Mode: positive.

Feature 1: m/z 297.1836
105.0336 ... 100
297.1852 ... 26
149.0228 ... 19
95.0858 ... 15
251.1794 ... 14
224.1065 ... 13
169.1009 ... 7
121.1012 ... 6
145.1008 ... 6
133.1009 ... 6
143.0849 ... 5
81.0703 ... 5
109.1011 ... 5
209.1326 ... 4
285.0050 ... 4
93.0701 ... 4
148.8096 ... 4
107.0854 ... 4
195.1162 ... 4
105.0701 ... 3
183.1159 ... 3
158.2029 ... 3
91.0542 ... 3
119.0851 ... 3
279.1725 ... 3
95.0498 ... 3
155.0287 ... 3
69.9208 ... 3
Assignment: The ion is C20H25O2+. It comes off at 9.1 min.
Annotated peaks: 297.1852 C20H25O2+ (precursor); 251.1794 C19H23+ (loss of CH2O2); 209.1326 C16H17+ (loss of C4H8O2); 169.1009 C13H13+; 145.1008 C11H13+; 143.0849 C11H11+; 133.1009 C10H13+; 121.1012 C9H13+; 109.1011 C8H13+; 105.0336 C7H5O+; 95.0858 C7H11+; 81.0703 C6H9+

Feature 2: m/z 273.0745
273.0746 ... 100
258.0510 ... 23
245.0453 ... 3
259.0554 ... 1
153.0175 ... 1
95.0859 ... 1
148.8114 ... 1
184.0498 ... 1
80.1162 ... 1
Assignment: Ion C15H13O5+, likely [M+H]+ of C15H12O5; structure open. It comes off at 9.0 min.
Annotated peaks: 273.0746 C15H13O5+ (precursor); 258.0510 C14H10O5+•; 245.0453 C13H9O5+ (loss of C2H4)

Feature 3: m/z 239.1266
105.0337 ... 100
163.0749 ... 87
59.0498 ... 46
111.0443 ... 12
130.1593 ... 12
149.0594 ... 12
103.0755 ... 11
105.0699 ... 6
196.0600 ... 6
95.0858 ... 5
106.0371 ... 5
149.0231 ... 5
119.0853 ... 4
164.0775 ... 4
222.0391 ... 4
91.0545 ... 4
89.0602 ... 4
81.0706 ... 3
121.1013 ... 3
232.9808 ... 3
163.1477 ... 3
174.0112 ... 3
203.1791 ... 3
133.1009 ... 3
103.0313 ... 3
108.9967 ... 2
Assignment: Ion C13H19O4+, likely [M+H]+ of C13H18O4; structure open. It comes off at 8.8 min.
Chance of each structure for C13H18O4 [M+H]+: 2-[2-(2-methoxyethoxy)ethoxy]-1-phenylethanone, COCCOCCOCC(=O)c1ccccc1: 0.14; 1-(2-hydroxypropoxy)propan-2-yl benzoate, CC(O)COCC(C)OC(=O)c1ccccc1: 0.09; other: 0.77
Annotated peaks: 163.0749 C10H11O2+ (loss of C3H8O2); 149.0594 C9H9O2+ (loss of C4H10O2); 119.0853 C9H11+; 111.0443 C6H7O2+; 105.0699 C8H9+; 105.0337 C7H5O+; 103.0755 C5H11O2+; 95.0858 C7H11+; 59.0498 C3H7O+

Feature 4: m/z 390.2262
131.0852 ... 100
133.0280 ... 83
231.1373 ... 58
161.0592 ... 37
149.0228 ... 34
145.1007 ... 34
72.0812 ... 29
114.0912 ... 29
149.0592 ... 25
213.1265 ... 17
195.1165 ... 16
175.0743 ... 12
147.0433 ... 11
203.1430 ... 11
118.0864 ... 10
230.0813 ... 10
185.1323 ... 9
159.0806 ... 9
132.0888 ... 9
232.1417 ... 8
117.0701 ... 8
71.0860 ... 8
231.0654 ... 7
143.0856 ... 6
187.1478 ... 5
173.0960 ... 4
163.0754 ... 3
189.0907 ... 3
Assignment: The ion is C22H32NO5+. Class: Naphthofurans. It comes off at 8.8 min.
Annotated peaks: 231.1373 C15H19O2+; 231.0654 C13H11O4+; 230.0813 C13H12NO3+; 213.1265 C15H17O+; 203.1430 C14H19O+; 195.1165 C15H15+; 187.1478 C14H19+; 185.1323 C14H17+; 175.0743 C11H11O2+; 161.0592 C10H9O2+; 159.0806 C11H11O+; 149.0592 C9H9O2+; 149.0228 C8H5O3+; 147.0433 C9H7O2+; 145.1007 C11H13+; 143.0856 C11H11+; 133.0280 C8H5O2+; 131.0852 C10H11+; 118.0864 C5H12NO2+; 117.0701 C9H9+; 114.0912 C6H12NO+; 72.0812 C4H10N+; 71.0860 C5H11+

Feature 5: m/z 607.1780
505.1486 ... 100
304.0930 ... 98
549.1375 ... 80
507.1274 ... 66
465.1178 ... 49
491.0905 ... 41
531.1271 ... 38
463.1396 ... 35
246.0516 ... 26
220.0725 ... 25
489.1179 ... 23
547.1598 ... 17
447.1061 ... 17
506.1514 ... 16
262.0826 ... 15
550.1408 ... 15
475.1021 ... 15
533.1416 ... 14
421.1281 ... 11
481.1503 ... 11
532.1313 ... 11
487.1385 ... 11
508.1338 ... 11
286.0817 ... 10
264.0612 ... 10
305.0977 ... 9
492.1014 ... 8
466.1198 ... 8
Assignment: The ion is C32H31O12+. Class: Naphthopyrans. It comes off at 9.2 min.
Annotated peaks: 549.1375 C29H25O11+ (loss of C3H6O); 547.1598 C30H27O10+ (loss of C2H4O2); 533.1416 C29H25O10+ (loss of C3H6O2); 531.1271 C29H23O10+ (loss of C3H8O2); 508.1338 C27H24O10+•; 507.1274 C27H23O10+; 505.1486 C28H25O9+; 489.1179 C27H21O9+; 487.1385 C28H23O8+; 481.1503 C26H25O9+; 475.1021 C26H19O9+; 465.1178 C25H21O9+; 463.1396 C26H23O8+; 447.1061 C25H19O8+; 421.1281 C24H21O7+; 304.0930 C16H16O6+•; 286.0817 C16H14O5+•; 262.0826 C14H14O5+•; 246.0516 C13H10O5+•; 220.0725 C12H12O4+•

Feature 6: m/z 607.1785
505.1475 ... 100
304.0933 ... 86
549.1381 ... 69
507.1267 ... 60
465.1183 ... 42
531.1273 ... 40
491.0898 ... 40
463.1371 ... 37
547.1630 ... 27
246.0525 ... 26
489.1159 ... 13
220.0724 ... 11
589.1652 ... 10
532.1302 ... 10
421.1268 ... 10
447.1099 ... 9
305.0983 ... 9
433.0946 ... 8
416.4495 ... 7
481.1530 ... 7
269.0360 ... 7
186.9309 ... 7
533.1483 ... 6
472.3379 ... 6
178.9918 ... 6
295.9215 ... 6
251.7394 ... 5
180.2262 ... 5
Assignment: The ion is C32H31O12+. Class: Naphthopyrans. It comes off at 9.4 min.
Annotated peaks: 549.1381 C29H25O11+ (loss of C3H6O); 531.1273 C29H23O10+ (loss of C3H8O2); 507.1267 C27H23O10+; 505.1475 C28H25O9+; 489.1159 C27H21O9+; 465.1183 C25H21O9+; 463.1371 C26H23O8+; 421.1268 C24H21O7+; 304.0933 C16H16O6+•; 246.0525 C13H10O5+•; 220.0724 C12H12O4+•

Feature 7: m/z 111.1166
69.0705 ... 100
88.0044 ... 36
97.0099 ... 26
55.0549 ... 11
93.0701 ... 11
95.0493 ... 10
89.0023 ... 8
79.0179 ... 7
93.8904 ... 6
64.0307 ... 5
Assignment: The ion is C8H15+. Possibly formed in the source. It comes off at 9.3 min.
Annotated peaks: 69.0705 C5H9+ (loss of C3H6); 55.0549 C4H7+ (loss of C4H8)

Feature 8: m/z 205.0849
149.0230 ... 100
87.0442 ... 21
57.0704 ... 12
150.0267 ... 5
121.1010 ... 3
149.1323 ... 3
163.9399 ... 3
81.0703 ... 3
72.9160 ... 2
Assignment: The ion is C12H13O3+. It comes off at 9.0 min.
Annotated peaks: 149.0230 C8H5O3+ (loss of C4H8); 87.0442 C4H7O2+; 57.0704 C4H9+

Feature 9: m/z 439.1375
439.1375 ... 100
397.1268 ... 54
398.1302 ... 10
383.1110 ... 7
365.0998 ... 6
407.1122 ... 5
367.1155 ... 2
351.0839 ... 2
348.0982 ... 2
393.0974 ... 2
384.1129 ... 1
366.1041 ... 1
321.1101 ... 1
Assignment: The ion is C24H23O8+. Class: Coumarins and derivatives. It comes off at 9.0 min.
Annotated peaks: 439.1375 C24H23O8+ (precursor); 407.1122 C23H19O7+ (loss of CH4O); 397.1268 C22H21O7+ (loss of C2H2O); 383.1110 C21H19O7+ (loss of C3H4O); 367.1155 C21H19O6+ (loss of C3H4O2); 365.0998 C21H17O6+ (loss of C3H6O2)

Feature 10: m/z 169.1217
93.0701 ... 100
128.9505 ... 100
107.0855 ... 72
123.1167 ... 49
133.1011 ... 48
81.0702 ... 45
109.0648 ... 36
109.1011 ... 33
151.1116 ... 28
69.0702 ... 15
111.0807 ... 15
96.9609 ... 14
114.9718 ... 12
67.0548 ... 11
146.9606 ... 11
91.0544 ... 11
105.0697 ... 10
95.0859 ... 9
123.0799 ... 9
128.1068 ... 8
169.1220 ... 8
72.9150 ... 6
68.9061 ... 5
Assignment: Ion C10H17O2+, likely [M+H]+ of C10H16O2; structure open. It comes off at 9.2 min.
Annotated peaks: 169.1220 C10H17O2+ (precursor); 151.1116 C10H15O+ (loss of H2O); 133.1011 C10H13+ (loss of 2 H2O); 123.1167 C9H15+ (loss of CH2O2); 123.0799 C8H11O+ (loss of C2H6O); 111.0807 C7H11O+ (loss of C3H6O); 109.1011 C8H13+ (loss of C2H4O2); 109.0648 C7H9O+ (loss of C3H8O); 107.0855 C8H11+ (loss of C2H6O2); 105.0697 C8H9+ (loss of C2H8O2); 95.0859 C7H11+ (loss of C3H6O2); 93.0701 C7H9+ (loss of C3H8O2); 91.0544 C7H7+ (loss of C3H10O2); 81.0702 C6H9+ (loss of C4H8O2); 69.0702 C5H9+; 67.0548 C5H7+

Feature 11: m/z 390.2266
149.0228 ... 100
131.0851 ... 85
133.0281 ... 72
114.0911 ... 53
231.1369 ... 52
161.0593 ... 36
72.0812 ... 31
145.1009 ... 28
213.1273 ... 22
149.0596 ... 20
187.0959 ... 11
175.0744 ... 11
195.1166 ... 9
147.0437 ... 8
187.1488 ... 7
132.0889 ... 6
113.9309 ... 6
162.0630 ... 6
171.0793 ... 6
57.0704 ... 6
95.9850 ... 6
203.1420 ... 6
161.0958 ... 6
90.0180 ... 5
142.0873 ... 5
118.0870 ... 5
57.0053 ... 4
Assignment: The ion is C22H32NO5+. Class: Naphthofurans. It comes off at 9.0 min.
Annotated peaks: 231.1369 C15H19O2+; 213.1273 C15H17O+; 203.1420 C14H19O+; 195.1166 C15H15+; 187.1488 C14H19+; 187.0959 C9H15O4+; 175.0744 C11H11O2+; 171.0793 C12H11O+; 161.0958 C11H13O+; 161.0593 C10H9O2+; 149.0596 C9H9O2+; 149.0228 C8H5O3+; 147.0437 C9H7O2+; 145.1009 C11H13+; 133.0281 C8H5O2+; 131.0851 C10H11+; 118.0870 C5H12NO2+; 114.0911 C6H12NO+; 90.0180 C2H4NO3+; 72.0812 C4H10N+; 57.0704 C4H9+

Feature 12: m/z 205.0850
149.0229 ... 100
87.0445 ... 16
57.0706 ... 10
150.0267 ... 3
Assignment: The ion is C12H13O3+. It comes off at 9.2 min.
Annotated peaks: 149.0229 C8H5O3+ (loss of C4H8); 87.0445 C4H7O2+; 57.0706 C4H9+

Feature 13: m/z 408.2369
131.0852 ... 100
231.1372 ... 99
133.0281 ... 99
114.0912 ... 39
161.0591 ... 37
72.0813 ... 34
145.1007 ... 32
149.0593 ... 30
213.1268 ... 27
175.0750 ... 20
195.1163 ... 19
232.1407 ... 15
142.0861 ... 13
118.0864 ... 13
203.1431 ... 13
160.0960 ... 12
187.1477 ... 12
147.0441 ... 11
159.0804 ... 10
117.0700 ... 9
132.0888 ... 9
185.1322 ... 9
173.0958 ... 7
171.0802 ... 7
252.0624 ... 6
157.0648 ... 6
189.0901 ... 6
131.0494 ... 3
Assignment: Ion C22H34NO6+, likely [M+H]+ of C22H33NO6; structure open. Class: Naphthofurans. It comes off at 8.8 min.
Chance of each structure for C22H33NO6 [M+H]+: Berkedrimane B, CC(=O)NC(C(=O)OC1CCC(C)(C)C2CC=C3C(=O)OCC3(O)C12C)C(C)C: 0.46; Minioluteumide D, CC(=O)NC(C(=O)OC1CCC(C)(C)C2CC(O)C3=C(COC3=O)C12C)C(C)C: 0.08; other: 0.46
Annotated peaks: 231.1372 C15H19O2+; 213.1268 C15H17O+; 203.1431 C14H19O+; 195.1163 C15H15+; 189.0901 C12H13O2+; 187.1477 C14H19+; 185.1322 C14H17+; 175.0750 C11H11O2+; 173.0958 C12H13O+; 171.0802 C12H11O+; 161.0591 C10H9O2+; 160.0960 C7H14NO3+; 159.0804 C11H11O+; 157.0648 C11H9O+; 149.0593 C9H9O2+; 147.0441 C9H7O2+; 145.1007 C11H13+; 142.0861 C7H12NO2+; 133.0281 C8H5O2+; 131.0852 C10H11+; 118.0864 C5H12NO2+; 117.0700 C9H9+; 114.0912 C6H12NO+; 72.0813 C4H10N+

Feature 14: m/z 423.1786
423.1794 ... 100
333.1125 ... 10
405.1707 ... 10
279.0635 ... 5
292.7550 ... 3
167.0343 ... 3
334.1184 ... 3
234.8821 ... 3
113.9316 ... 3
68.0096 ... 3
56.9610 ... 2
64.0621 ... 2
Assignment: The ion is C25H27O6+. It comes off at 9.3 min.
Chance of each structure for C25H26O6 [M+H]+: CCC(C)C(=O)c1c(O)c2c(c3c(-c4ccccc4)cc(=O)oc13)OC(C(C)(C)O)C2: 0.27; CC(C)CC(=O)c1c(O)c2c(c3c(-c4ccccc4)cc(=O)oc13)OC(C(C)(C)O)C2: 0.06; CCC(C)C(=O)c1c(O)c2c(c3c(-c4ccccc4)cc(=O)oc13)OC(C)(C)C(O)C2: 0.04; other: 0.63
Annotated peaks: 423.1794 C25H27O6+ (precursor); 405.1707 C25H25O5+ (loss of H2O); 333.1125 C21H17O4+ (loss of C4H10O2); 279.0635 C17H11O4+; 167.0343 C8H7O4+

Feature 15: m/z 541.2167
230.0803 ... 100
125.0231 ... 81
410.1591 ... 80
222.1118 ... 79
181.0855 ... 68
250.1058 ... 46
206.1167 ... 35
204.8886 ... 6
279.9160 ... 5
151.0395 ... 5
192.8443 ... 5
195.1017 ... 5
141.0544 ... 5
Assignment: The ion is C28H33N2O9+. It comes off at 8.7 min.
Annotated peaks: 410.1591 C23H24NO6+; 250.1058 C13H16NO4+; 230.0803 C13H12NO3+; 222.1118 C12H16NO3+; 206.1167 C12H16NO2+; 195.1017 C11H15O3+; 181.0855 C10H13O3+; 151.0395 C8H7O3+; 141.0544 C7H9O3+; 125.0231 C6H5O3+

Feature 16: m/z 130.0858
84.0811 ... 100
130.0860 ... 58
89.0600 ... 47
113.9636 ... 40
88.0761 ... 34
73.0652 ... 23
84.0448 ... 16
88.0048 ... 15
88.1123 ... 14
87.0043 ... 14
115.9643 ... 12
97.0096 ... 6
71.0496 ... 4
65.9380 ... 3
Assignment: The ion is C6H12NO2+. Class: Carboxylic acids and derivatives. It comes off at 9.0 min.
Annotated peaks: 130.0860 C6H12NO2+ (precursor); 89.0600 C4H9O2+ (loss of C2H3N); 88.0761 C4H10NO+ (loss of C2H2O); 84.0811 C5H10N+ (loss of CH2O2); 84.0448 C4H6NO+ (loss of C2H6O); 73.0652 C4H9O+ (loss of C2H3NO); 71.0496 C4H7O+ (loss of C2H5NO)

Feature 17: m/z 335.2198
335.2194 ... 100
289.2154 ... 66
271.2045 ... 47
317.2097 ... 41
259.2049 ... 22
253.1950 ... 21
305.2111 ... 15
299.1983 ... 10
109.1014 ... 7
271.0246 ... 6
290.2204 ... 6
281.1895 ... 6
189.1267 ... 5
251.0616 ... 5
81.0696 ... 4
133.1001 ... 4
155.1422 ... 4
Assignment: Ion C20H31O4+, likely [M+H]+ of C20H30O4; structure open. It comes off at 9.0 min.
Chance of each structure for C20H30O4 [M+H]+: C=CC1(C)CC(O)C2(CCC3C(C)(C(=O)O)CCCC3(C)C2=O)C1: 0.21; CC12CCOC1C1C(=O)CC3C(C)(C(=O)O)CCCC3(C)C1CC2: 0.09; CC1(C2CO2)CC2CCC3C(C)(C(=O)O)CCCC3(C)C23OC3C1: 0.07; other: 0.63
Annotated peaks: 335.2194 C20H31O4+ (precursor); 317.2097 C20H29O3+ (loss of H2O); 305.2111 C19H29O3+ (loss of CH2O); 289.2154 C19H29O2+ (loss of CH2O2); 281.1895 C20H25O+ (loss of 3 H2O); 271.2045 C19H27O+ (loss of CH2O2 + H2O); 259.2049 C18H27O+ (loss of C2H4O3); 253.1950 C19H25+ (loss of CH6O4); 189.1267 C13H17O+; 155.1422 C10H19O+; 133.1001 C10H13+; 109.1014 C8H13+; 81.0696 C6H9+

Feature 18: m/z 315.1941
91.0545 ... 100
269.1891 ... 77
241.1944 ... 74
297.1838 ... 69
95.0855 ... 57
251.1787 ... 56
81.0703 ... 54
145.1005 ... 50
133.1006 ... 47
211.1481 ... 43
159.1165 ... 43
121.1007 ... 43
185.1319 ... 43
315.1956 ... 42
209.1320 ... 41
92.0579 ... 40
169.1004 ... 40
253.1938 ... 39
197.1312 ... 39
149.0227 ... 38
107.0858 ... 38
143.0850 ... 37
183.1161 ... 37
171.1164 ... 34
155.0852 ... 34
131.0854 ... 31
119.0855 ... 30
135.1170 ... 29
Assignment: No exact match. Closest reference: a known compound, CC1(C(=O)O)CCCC2(C)C1CCC13CC(CCC21)C1(CO)OC31 ([M+H-H2O]+ 317.2111), shifted by -2.0157 (-H2). Ion formula C20H27O3+. The link is tentative. It comes off at 9.1 min.
Annotated peaks: 315.1956 C20H27O3+ (precursor); 297.1838 C20H25O2+ (loss of H2O); 269.1891 C19H25O+ (loss of CH2O2); 253.1938 C19H25+ (loss of CH2O3); 251.1787 C19H23+ (loss of CH2O2 + H2O); 241.1944 C18H25+ (loss of C2H2O3); 211.1481 C16H19+; 209.1320 C16H17+; 197.1312 C15H17+; 185.1319 C14H17+; 183.1161 C14H15+; 171.1164 C13H15+; 169.1004 C13H13+; 159.1165 C12H15+; 155.0852 C12H11+; 145.1005 C11H13+; 143.0850 C11H11+; 135.1170 C10H15+; 133.1006 C10H13+; 131.0854 C10H11+; 121.1007 C9H13+; 119.0855 C9H11+; 107.0858 C8H11+; 95.0855 C7H11+; 91.0545 C7H7+; 81.0703 C6H9+

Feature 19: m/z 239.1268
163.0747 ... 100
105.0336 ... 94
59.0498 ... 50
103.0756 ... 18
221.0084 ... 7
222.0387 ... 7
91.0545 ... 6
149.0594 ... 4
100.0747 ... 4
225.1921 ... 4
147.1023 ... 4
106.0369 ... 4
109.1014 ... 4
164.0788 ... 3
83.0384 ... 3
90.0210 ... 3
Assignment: Ion C13H19O4+, likely [M+H]+ of C13H18O4; structure open. It comes off at 9.3 min.
Chance of each structure for C13H18O4 [M+H]+: 2-[2-(2-methoxyethoxy)ethoxy]-1-phenylethanone, COCCOCCOCC(=O)c1ccccc1: 0.14; 1-(2-hydroxypropoxy)propan-2-yl benzoate, CC(O)COCC(C)OC(=O)c1ccccc1: 0.09; other: 0.77
Annotated peaks: 163.0747 C10H11O2+ (loss of C3H8O2); 149.0594 C9H9O2+ (loss of C4H10O2); 105.0336 C7H5O+; 103.0756 C5H11O2+; 91.0545 C7H7+; 59.0498 C3H7O+

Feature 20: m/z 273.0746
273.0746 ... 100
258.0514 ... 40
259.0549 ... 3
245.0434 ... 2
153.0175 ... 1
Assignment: Ion C15H13O5+, likely [M+H]+ of C15H12O5; structure open. It comes off at 8.9 min.
Annotated peaks: 273.0746 C15H13O5+ (precursor); 258.0514 C14H10O5+•

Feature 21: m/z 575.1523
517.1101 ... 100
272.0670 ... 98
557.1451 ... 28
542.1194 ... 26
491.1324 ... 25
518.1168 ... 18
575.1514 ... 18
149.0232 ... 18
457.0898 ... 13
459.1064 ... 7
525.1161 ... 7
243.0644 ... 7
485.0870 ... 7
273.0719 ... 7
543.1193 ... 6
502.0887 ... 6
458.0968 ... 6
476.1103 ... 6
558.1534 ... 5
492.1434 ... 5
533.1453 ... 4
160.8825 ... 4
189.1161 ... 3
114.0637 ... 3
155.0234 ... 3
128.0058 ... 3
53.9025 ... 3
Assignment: Ion C31H27O11+, likely [M+H]+ of C31H26O11; structure open. Class: Naphthopyrans. It comes off at 9.2 min.
Chance of each structure for C31H26O11 [M+H]+: COc1cc(OC)c2c(O)c3c(c(-c4c(O)cc5cc(O)c6c(=O)cc(C)oc6c5c4OC)c2c1)OC(C)(O)CC3=O: 0.06; Aurasperone F, COc1cc(OC)c2c(O)c3c(=O)cc(C)oc3c(-c3c(O)cc4cc5c(c(O)c4c3OC)C(=O)CC(C)(O)O5)c2c1: 0.05; other: 0.89
Annotated peaks: 575.1514 C31H27O11+ (precursor); 557.1451 C31H25O10+ (loss of H2O); 542.1194 C30H22O10+•; 533.1453 C29H25O10+ (loss of C2H2O); 525.1161 C30H21O9+ (loss of CH6O2); 517.1101 C28H21O10+ (loss of C3H6O); 491.1324 C27H23O9+ (loss of C4H4O2); 485.0870 C27H17O9+ (loss of C4H10O2); 459.1064 C26H19O8+; 457.0898 C26H17O8+; 272.0670 C15H12O5+•; 243.0644 C14H11O4+; 149.0232 C8H5O3+

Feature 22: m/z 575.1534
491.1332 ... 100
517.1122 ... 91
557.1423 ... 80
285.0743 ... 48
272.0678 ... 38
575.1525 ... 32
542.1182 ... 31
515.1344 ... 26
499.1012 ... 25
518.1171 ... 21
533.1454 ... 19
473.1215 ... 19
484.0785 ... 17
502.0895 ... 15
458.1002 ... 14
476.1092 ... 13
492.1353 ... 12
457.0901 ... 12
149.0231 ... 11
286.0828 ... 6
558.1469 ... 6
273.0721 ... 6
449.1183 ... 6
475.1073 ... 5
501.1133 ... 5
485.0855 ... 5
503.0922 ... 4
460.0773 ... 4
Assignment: Ion C31H27O11+, likely [M+H]+ of C31H26O11; structure open. Class: Naphthopyrans. It comes off at 8.8 min.
Chance of each structure for C31H26O11 [M+H]+: COc1cc(OC)c2c(O)c3c(c(-c4c(O)cc5cc(O)c6c(=O)cc(C)oc6c5c4OC)c2c1)OC(C)(O)CC3=O: 0.06; Aurasperone F, COc1cc(OC)c2c(O)c3c(=O)cc(C)oc3c(-c3c(O)cc4cc5c(c(O)c4c3OC)C(=O)CC(C)(O)O5)c2c1: 0.05; other: 0.89
Annotated peaks: 575.1525 C31H27O11+ (precursor); 557.1423 C31H25O10+ (loss of H2O); 542.1182 C30H22O10+•; 533.1454 C29H25O10+ (loss of C2H2O); 517.1122 C28H21O10+ (loss of C3H6O); 515.1344 C29H23O9+ (loss of C2H4O2); 502.0895 C27H18O10+•; 499.1012 C28H19O9+ (loss of C3H8O2); 491.1332 C27H23O9+ (loss of C4H4O2); 485.0855 C27H17O9+ (loss of C4H10O2); 484.0785 C27H16O9+•; 476.1092 C26H20O9+•; 473.1215 C27H21O8+; 458.1002 C26H18O8+•; 457.0901 C26H17O8+; 285.0743 C16H13O5+; 272.0678 C15H12O5+•; 149.0231 C8H5O3+

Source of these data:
The study covers: Bacteria, Fungi
MS platform: Q Exactive Plus
Material: building material coupon swab
Setting: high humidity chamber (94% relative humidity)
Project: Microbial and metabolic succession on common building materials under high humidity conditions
